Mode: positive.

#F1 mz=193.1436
54.938 3
56.034 3
57.034 8 C3H5O+
59.050 100 C3H7O+
59.963 2
73.065 5 C4H9O+
78.929 3
83.010 3
93.070 3
97.102 3
119.086 4
121.101 3
123.117 4
133.065 4
135.117 3
161.096 23
175.148 14
193.142 6
Likely formula C9H20O4 ([M+H]+, ion C9H21O4+). Likely class: Organooxygen compounds. (p = 0.94). tR 3.6 min.
Chance of each structure for C9H20O4 [M+H]+: 2-[2-(2-hydroxypropoxy)propoxy]propan-1-ol, CC(O)COC(C)COC(C)CO, p=22% | 3-[3-(3-hydroxypropoxy)propoxy]propan-1-ol, OCCCOCCCOCCCO, p=8% | 1-[2-(2-hydroxypropoxy)propoxy]propan-2-ol, CC(O)COCC(C)OCC(C)O, p=3% | not listed, p=67%

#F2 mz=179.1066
59.050 83 C3H7O+
91.055 6 C7H7+
119.086 56 C9H11+
121.065 29 C8H9O+
133.065 6 C9H9O+
161.096 100 C11H13O+
179.107 72 C11H15O2+ (precursor)
Likely formula C11H14O2 ([M+H]+, ion C11H15O2+). Likely class: Organooxygen compounds. (p = 0.96). tR 2.3 min.
Chance of each structure for C11H14O2 [M+H]+: 1-[4-(2-hydroxypropan-2-yl)phenyl]ethanone, CC(=O)c1ccc(C(C)(C)O)cc1, p=31% | 1-[3-(2-hydroxypropan-2-yl)phenyl]ethanone, CC(=O)c1cccc(C(C)(C)O)c1, p=8% | not listed, p=61%

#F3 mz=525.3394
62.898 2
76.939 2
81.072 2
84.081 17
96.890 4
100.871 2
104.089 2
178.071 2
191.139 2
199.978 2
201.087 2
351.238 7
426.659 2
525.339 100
Unassigned. tR 1.6 min.

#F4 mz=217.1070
55.055 2
57.071 48 C4H9+
71.086 65 C5H11+
83.050 8 C5H7O+
83.086 3
85.065 2
86.097 26
87.027 3
89.042 9
89.060 19 C4H9O2+
89.974 2
101.060 13 C5H9O2+
105.037 16
111.044 50 C6H7O2+
129.055 12 C6H9O3+
148.884 2
155.070 100 C8H11O3+
173.081 97 C8H13O4+
199.097 8 C10H15O4+
217.107 77 C10H17O5+ (precursor)
Best formula C10H16O5 as [M+H]+; not identified further. tR 3.4 min.

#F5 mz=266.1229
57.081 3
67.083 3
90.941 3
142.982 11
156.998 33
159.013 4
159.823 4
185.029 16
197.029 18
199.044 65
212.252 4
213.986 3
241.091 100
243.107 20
No confident match or formula. tR 2.6 min.

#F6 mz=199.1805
69.071 30 C5H9+
71.050 2
72.045 3
74.097 100 C4H12N+
83.086 7 C6H11+
95.086 3
100.076 30 C5H10NO+
105.076 2
111.044 2
111.117 26 C8H15+
117.102 2
120.102 2
181.086 3
199.181 53 C11H23N2O+ (precursor)
Likely formula C11H22N2O ([M+H]+, ion C11H23N2O+). (p = 0.94). tR 3.6 min.
Chance of each structure for C11H22N2O [M+H]+: 3-cyclohexyl-1,1-diethylurea, CCN(CC)C(=O)NC1CCCCC1, p=17% | not listed, p=83%

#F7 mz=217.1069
55.055 5 C4H7+
57.071 47 C4H9+
67.055 1
67.888 7
71.086 65 C5H11+
83.050 3
85.065 2
86.097 13
87.027 2
87.954 1
89.042 2
89.060 16 C4H9O2+
96.893 2
98.055 2
100.868 1
101.060 12 C5H9O2+
105.037 15
107.923 1
111.044 48 C6H7O2+
111.117 1
118.870 1
122.133 1
129.055 15 C6H9O3+
155.070 96 C8H11O3+
173.081 100 C8H13O4+
191.851 1
199.096 10
217.107 61 C10H17O5+ (precursor)
Formula C10H16O5 ([M+H]+), rings plus double bonds: 3. No structure assigned. tR 2.8 min.

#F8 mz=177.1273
59.050 16 C3H7O+
91.055 1 C7H7+
98.985 7
107.086 1 C8H11+
117.070 1 C9H9+
119.086 2 C9H11+
131.086 3 C10H11+
149.023 2
149.096 3 C10H13O+
159.117 10 C12H15+
162.104 1
177.127 100 C12H17O+ (precursor)
The ion is C12H17O+. (p = 0.98). tR 2.3 min.

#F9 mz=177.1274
59.050 16 C3H7O+
91.055 1 C7H7+
98.985 6
107.086 1
117.070 1 C9H9+
119.086 3 C9H11+
121.101 1 C9H13+
131.086 3 C10H11+
149.023 3
149.096 4 C10H13O+
159.117 10 C12H15+
162.104 1
177.127 100 C12H17O+ (precursor)
The ion is C12H17O+. (p = 0.98). tR 1.8 min.

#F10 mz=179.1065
59.050 88 C3H7O+
91.055 5 C7H7+
119.086 55 C9H11+
121.065 31 C8H9O+
133.065 5 C9H9O+
161.096 100 C11H13O+
179.107 73 C11H15O2+ (precursor)
Likely formula C11H14O2 ([M+H]+, ion C11H15O2+). (p = 0.96). tR 2.8 min.
Chance of each structure for C11H14O2 [M+H]+: 1-[4-(2-hydroxypropan-2-yl)phenyl]ethanone, CC(=O)c1ccc(C(C)(C)O)cc1, p=31% | 1-[3-(2-hydroxypropan-2-yl)phenyl]ethanone, CC(=O)c1cccc(C(C)(C)O)c1, p=8% | not listed, p=61%

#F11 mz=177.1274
59.050 17 C3H7O+
91.055 1 C7H7+
98.985 8
107.086 1
117.070 1 C9H9+
119.086 2 C9H11+
131.086 3 C10H11+
135.081 1
149.023 3
149.096 4 C10H13O+
159.081 1
159.117 10 C12H15+
162.104 1
177.127 100 C12H17O+ (precursor)
The ion is C12H17O+. (p = 0.98). tR 3.4 min.

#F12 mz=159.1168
55.935 2
57.071 1
71.050 1
72.045 3
81.070 1
91.055 5 C7H7+
96.053 1
99.044 3
99.081 1
105.070 3 C8H9+
112.967 1
113.964 2
114.066 9
115.864 1
116.966 2
117.070 26 C9H9+
119.086 8 C9H11+
126.837 1
128.951 6
131.086 48 C10H11+
131.974 3
135.945 1
135.957 1
144.093 1
146.961 5
148.977 1
153.956 3
159.117 100 C12H15+ (precursor)
The ion is C12H15+. (p = 0.97). tR 2.8 min.

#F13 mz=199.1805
55.055 3
69.071 32 C5H9+
71.050 4
74.097 100 C4H12N+
79.055 2
80.948 2
83.086 4
100.076 31 C5H10NO+
105.133 2
107.988 1
111.044 3
111.117 26 C8H15+
139.076 2
156.998 4
163.149 2
181.086 3
199.180 53 C11H23N2O+ (precursor)
Likely formula C11H22N2O ([M+H]+, ion C11H23N2O+). (p = 0.93). tR 3.0 min.
Chance of each structure for C11H22N2O [M+H]+: 3-cyclohexyl-1,1-diethylurea, CCN(CC)C(=O)NC1CCCCC1, p=16% | not listed, p=84%

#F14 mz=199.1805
57.071 2
69.070 29 C5H9+
72.081 2
74.097 100 C4H12N+
83.086 4 C6H11+
90.042 2
100.076 38 C5H10NO+
105.077 2
107.086 2
111.117 30 C8H15+
117.102 2
137.160 2
148.129 2
156.998 8
199.180 65 C11H23N2O+ (precursor)
Likely formula C11H22N2O ([M+H]+, ion C11H23N2O+). (p = 0.78). tR 1.9 min.
Chance of each structure for C11H22N2O [M+H]+: 3-cyclohexyl-1,1-diethylurea, CCN(CC)C(=O)NC1CCCCC1, p=15% | not listed, p=85%

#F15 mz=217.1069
55.055 2
57.071 42 C4H9+
69.071 3
71.086 70 C5H11+
76.946 1
83.050 2
83.086 3
85.065 3
86.097 17
87.027 3
89.042 9
89.060 20 C4H9O2+
93.026 1
101.060 13 C5H9O2+
104.071 1
105.037 14
111.044 56 C6H7O2+
113.133 2
129.055 15 C6H9O3+
130.032 2
155.070 100 C8H11O3+
173.081 96 C8H13O4+
189.165 1
199.096 12 C10H15O4+
217.107 73 C10H17O5+ (precursor)
Precursor ion composition C10H17O5+; no structure assigned. tR 2.3 min.

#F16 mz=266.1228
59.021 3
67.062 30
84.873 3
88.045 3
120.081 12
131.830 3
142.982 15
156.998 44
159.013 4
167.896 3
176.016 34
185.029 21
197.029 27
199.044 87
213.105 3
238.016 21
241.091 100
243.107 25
Unassigned. tR 1.6 min.

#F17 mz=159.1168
55.935 4
66.924 1
72.045 3
91.055 6 C7H7+
96.053 1
105.070 3 C8H9+
112.967 1
113.060 1
113.964 3
114.066 13
116.966 1
117.070 26 C9H9+
119.086 7 C9H11+
125.961 1
128.951 5
129.070 1
131.086 48 C10H11+
131.974 1
139.024 1
146.961 5
148.977 2
153.956 1
154.152 1
159.117 100 C12H15+ (precursor)
The ion is C12H15+. (p = 0.97). tR 3.3 min.

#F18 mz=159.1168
54.043 1
55.935 1
72.045 2
78.953 1
91.055 4 C7H7+
96.053 1
105.070 3 C8H9+
110.066 1
112.967 1
113.060 1
113.964 3
114.066 11
114.949 1
116.966 4
117.070 31 C9H9+
119.086 10 C9H11+
128.951 3
131.086 54 C10H11+
131.975 1
135.945 2
142.011 1
146.961 2
153.956 2
159.117 100 C12H15+ (precursor)
The ion is C12H15+. (p = 0.97). tR 2.2 min.

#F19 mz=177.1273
59.050 15 C3H7O+
67.890 1
91.055 1 C7H7+
98.985 8
117.070 1 C9H9+
119.086 2 C9H11+
121.101 1
131.086 3 C10H11+
149.023 2
149.096 3 C10H13O+
159.117 10 C12H15+
162.104 1
177.127 100 C12H17O+ (precursor)
The ion is C12H17O+. (p = 0.98). tR 2.8 min.

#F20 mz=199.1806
57.071 2
68.093 10
69.071 26 C5H9+
71.050 3
72.045 2
74.097 100 C4H12N+
83.086 4
98.099 2
100.076 36 C5H10NO+
105.034 2
109.136 2
111.044 2
111.117 22 C8H15+
117.103 2
156.997 4
158.967 2
161.835 2
163.075 2
163.148 2
181.086 3
188.818 2
199.180 57 C11H23N2O+ (precursor)
Likely formula C11H22N2O ([M+H]+, ion C11H23N2O+). Likely class: Organic carbonic acids and derivatives. (p = 0.93). tR 2.5 min.
Chance of each structure for C11H22N2O [M+H]+: 3-cyclohexyl-1,1-diethylurea, CCN(CC)C(=O)NC1CCCCC1, p=16% | not listed, p=84%

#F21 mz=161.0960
66.978 2
91.055 1
105.070 2
119.086 5 C9H11+
133.065 55 C9H9O+
133.101 2
143.085 1
161.096 100 C11H13O+ (precursor)
The ion is C11H13O+. (p = 1.00). tR 2.2 min.

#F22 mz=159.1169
55.935 1
72.045 2
72.081 1
91.055 6 C7H7+
93.059 1
99.045 1
100.074 1
106.048 1
112.967 1
113.964 1
114.066 10
114.091 1
116.966 5
117.070 29 C9H9+
119.086 7 C9H11+
128.951 3
131.086 53 C10H11+
131.974 2
133.107 1
135.945 1
141.820 1
142.004 1
144.093 1
146.961 2
153.956 1
159.117 100 C12H15+ (precursor)
The ion is C12H15+. (p = 0.97). tR 1.7 min.

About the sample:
Organism listed for the study: Bathymodiolus antarcticus|1684310
Acquired on: Q Exactive
Preparation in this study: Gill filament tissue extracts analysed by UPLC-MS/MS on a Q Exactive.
Study design: Spatial metabolomics of deep-sea mussel gill tissue hosting intracellular symbiotic bacteria. The UPLC-MS/MS assay profiles gill filament extracts from several Bathymodiolus and related mussel species, alongside blanks.
Material: gill filament
Title: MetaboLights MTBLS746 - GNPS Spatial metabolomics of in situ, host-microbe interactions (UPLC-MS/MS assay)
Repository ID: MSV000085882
